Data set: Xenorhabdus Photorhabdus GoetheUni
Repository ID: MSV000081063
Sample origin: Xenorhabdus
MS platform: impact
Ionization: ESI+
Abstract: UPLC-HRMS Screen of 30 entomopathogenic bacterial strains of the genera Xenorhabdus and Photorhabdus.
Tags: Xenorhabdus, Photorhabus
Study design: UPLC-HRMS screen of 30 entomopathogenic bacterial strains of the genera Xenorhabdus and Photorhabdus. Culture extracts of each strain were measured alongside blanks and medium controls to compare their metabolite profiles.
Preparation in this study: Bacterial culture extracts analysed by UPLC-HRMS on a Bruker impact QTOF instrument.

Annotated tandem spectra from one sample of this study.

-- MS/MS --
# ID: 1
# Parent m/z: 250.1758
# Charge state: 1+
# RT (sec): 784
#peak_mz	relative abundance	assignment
105.0684	1000	C8H9+ (C5H16NNaO2 lost)
248.2056	207
95.0465	195
230.1936	139
233.2069	136
121.0777	127
185.0782	121
103.0515	118
197.9004	105
126.9661	102
236.2083	102
104.1055	90	C5H14NO+ (C8H11NaO lost)
122.0962	90	C8H12N+ (C5H13NaO2 lost)
248.1514	90
152.9937	87
120.0794	84	C8H10N+ (C5H15NaO2 lost)
129.8787	84
115.9634	81
Result: Composition C13H25NNaO2+; not identified further. This ion alone may not settle the call.

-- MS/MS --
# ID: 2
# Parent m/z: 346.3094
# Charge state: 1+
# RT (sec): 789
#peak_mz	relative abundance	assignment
105.0681	1000	C8H9+
346.3098	340	precursor
122.0950	333	C8H12N+
106.0713	70
103.0523	45	C8H7+
95.0832	25
109.1002	23
242.2475	21
Result: Likely formula C23H39NO ([M+H]+, ion C23H40NO+). Class: Fatty Acyls.
Structure candidates for C23H39NO [M+H]+, most likely first: N-(2-phenylethyl)pentadecanamide, CCCCCCCCCCCCCCC(=O)NCCc1ccccc1 5%; something else 95%

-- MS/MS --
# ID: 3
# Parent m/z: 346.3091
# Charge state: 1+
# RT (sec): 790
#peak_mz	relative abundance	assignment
105.0682	1000	C8H9+
122.0950	368	C8H12N+
346.3099	329	precursor
106.0713	94
95.0838	28
103.0522	25
123.0987	25
Result: Likely formula C23H39NO ([M+H]+, ion C23H40NO+). Class: Fatty Acyls.
Structure candidates for C23H39NO [M+H]+, most likely first: N-(2-phenylethyl)pentadecanamide, CCCCCCCCCCCCCCC(=O)NCCc1ccccc1 5%; something else 95%

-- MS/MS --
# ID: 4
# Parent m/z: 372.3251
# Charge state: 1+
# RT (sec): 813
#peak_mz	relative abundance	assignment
105.0684	1000	C8H9+
372.3257	620	precursor
122.0950	562	C8H12N+
341.3040	347
95.0834	193	C7H11+
106.0716	167
267.2671	148	C18H35O+ (C7H7N lost)
109.0995	127	C8H13+
97.0992	124	C7H13+
123.0981	85
369.3003	69
113.1297	59	C8H17+
288.2317	49	C19H30NO+ (C6H12 lost)
285.2813	48
148.0758	39
114.0891	37
123.1154	36
151.1467	33
Result: Ion C25H42NO+; neutral C25H41NO, RDBE 6; structure open.

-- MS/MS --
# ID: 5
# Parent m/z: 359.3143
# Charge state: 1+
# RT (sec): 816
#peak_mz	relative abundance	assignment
95.0837	1000	C7H11+
109.0995	449	C8H13+
341.3065	348
97.0994	298	C7H13+
123.1152	279	C9H15+
111.1156	127	C8H15+
99.1150	110	C7H15+
137.1319	109	C10H17+
267.2666	99	C18H35O+ (C3H8O3 lost)
285.2780	95	C18H37O2+ (C3H6O2 lost)
113.1308	74	C8H17+
127.1451	65
342.3084	59
96.0863	58
125.1309	50	C9H17+
249.2580	48	C18H33+ (C3H10O4 lost)
110.1027	41
165.1633	29
Result: [M+H]+ of MG 18:0, C21H42O4.
